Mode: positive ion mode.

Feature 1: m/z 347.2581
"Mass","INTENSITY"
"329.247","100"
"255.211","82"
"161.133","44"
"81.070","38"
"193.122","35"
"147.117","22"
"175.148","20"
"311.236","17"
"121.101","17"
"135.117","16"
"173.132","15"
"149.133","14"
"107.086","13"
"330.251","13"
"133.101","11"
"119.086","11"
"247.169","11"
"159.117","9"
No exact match. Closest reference: ChenoDeoxyCholic acid, CC(CCC(=O)O)C1CCC2C3C(O)CC4CC(O)CCC4(C)C3CCC12C ([M+H-H2O]+ 375.2894), shifted by -28.0313 (-C2H4). That gives C22H35O3+. Treat the relationship as a lead only. Elutes at 277 s.
Peak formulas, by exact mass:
  81.070 = C6H9+
  107.086 = C8H11+
  119.086 = C9H11+
  121.101 = C9H13+
  133.101 = C10H13+
  135.117 = C10H15+
  147.117 = C11H15+
  149.133 = C11H17+
  159.117 = C12H15+
  161.133 = C12H17+
  173.132 = C13H17+
  175.148 = C13H19+
  193.122 = C12H17O2+
  247.169 = C16H23O2+
  311.236 = C22H31O+ (loss of 2 H2O)
  329.247 = C22H33O2+ (loss of H2O)

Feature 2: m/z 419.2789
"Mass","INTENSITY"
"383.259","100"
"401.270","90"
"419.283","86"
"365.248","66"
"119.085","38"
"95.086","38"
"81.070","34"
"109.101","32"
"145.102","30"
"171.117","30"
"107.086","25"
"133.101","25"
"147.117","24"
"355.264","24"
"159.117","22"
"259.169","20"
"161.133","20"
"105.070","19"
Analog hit: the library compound | CC(CCC(=O)O)C1CCC2C3C(=O)CC4CC(=O)CCC4(C)C3CCC12C | [M+H]+ | delta +30.0106 | +CH2O. Likely C25H38O5, observed as [M+H]+. The link is tentative. Elutes at 279 s.
Peak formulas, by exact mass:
  81.070 = C6H9+
  95.086 = C7H11+
  105.070 = C8H9+
  107.086 = C8H11+
  109.101 = C8H13+
  119.085 = C9H11+
  133.101 = C10H13+
  145.102 = C11H13+
  147.117 = C11H15+
  159.117 = C12H15+
  171.117 = C13H15+
  259.169 = C17H23O2+
  365.248 = C25H33O2+ (loss of 3 H2O)
  383.259 = C25H35O3+ (loss of 2 H2O)
  401.270 = C25H37O4+ (loss of H2O)
  419.283 = C25H39O5+ (precursor)

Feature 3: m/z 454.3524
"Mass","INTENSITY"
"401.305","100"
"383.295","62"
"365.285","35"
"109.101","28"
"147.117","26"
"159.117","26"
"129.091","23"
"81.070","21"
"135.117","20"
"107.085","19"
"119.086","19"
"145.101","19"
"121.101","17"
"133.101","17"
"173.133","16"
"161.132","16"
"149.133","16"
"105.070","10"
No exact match. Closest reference: 3-Dehydrocholic acid, CC(CCC(=O)O)C1CCC2C3C(O)CC4CC(=O)CCC4(C)C3CC(O)C12C ([M+NH4]+ 424.3057), shifted by +30.0470 (+C2H6). That gives C26H44O5 ([M+NH4]+). Treat the relationship as a lead only. Elutes at 281 s.
Peak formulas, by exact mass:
  81.070 = C6H9+
  105.070 = C8H9+
  107.085 = C8H11+
  109.101 = C8H13+
  119.086 = C9H11+
  121.101 = C9H13+
  133.101 = C10H13+
  135.117 = C10H15+
  145.101 = C11H13+
  147.117 = C11H15+
  149.133 = C11H17+
  159.117 = C12H15+
  161.132 = C12H17+
  173.133 = C13H17+
  365.285 = C26H37O+ (loss of H11NO4)
  383.295 = C26H39O2+ (loss of H9NO3)
  401.305 = C26H41O3+ (loss of 2 H2O + NH3)

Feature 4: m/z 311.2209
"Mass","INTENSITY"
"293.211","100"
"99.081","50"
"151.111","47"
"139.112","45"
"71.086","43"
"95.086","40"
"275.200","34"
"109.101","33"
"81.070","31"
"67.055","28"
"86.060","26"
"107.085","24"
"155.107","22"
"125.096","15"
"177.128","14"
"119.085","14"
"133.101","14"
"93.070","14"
Ion formula C18H31O4+; adduct and structure open. Estimated probability 1.00. Elutes at 280 s.
Peak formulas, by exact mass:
  67.055 = C5H7+
  71.086 = C5H11+
  81.070 = C6H9+
  93.070 = C7H9+
  95.086 = C7H11+
  99.081 = C6H11O+
  107.085 = C8H11+
  109.101 = C8H13+
  119.085 = C9H11+
  125.096 = C8H13O+
  133.101 = C10H13+
  139.112 = C9H15O+
  151.111 = C10H15O+
  155.107 = C9H15O2+
  177.128 = C12H17O+
  275.200 = C18H27O2+ (loss of 2 H2O)
  293.211 = C18H29O3+ (loss of H2O)

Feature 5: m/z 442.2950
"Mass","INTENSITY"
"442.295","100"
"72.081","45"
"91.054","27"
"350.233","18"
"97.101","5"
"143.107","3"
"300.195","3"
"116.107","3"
Best ion formula, uncertain: C27H40NO4+. Estimated probability 0.74. Elutes at 277 s.
Possible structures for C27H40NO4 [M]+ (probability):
  0.12 CC(C)(CC(C)(C)c1ccc(OCCOCC[N+](C)(C)Cc2ccccc2)cc1)C(=O)O (in silico)
  0.88 other
Peak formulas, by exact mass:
  72.081 = C4H10N+
  91.054 = C7H7+
  97.101 = C7H13+
  116.107 = C6H14NO+
  143.107 = C8H15O2+
  300.195 = C19H26NO2+
  350.233 = C20H32NO4+ (loss of C7H8)
  442.295 = C27H40NO4+ (precursor)

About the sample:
Source: Rattus norvegicus
Mass spectrometer: maXis
This injection: method: C18 reverse-phase LC-MS/MS, positive polarity; material: feces
Title: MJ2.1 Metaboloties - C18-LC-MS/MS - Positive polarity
Tags: MJ2.1 metabolites
Repository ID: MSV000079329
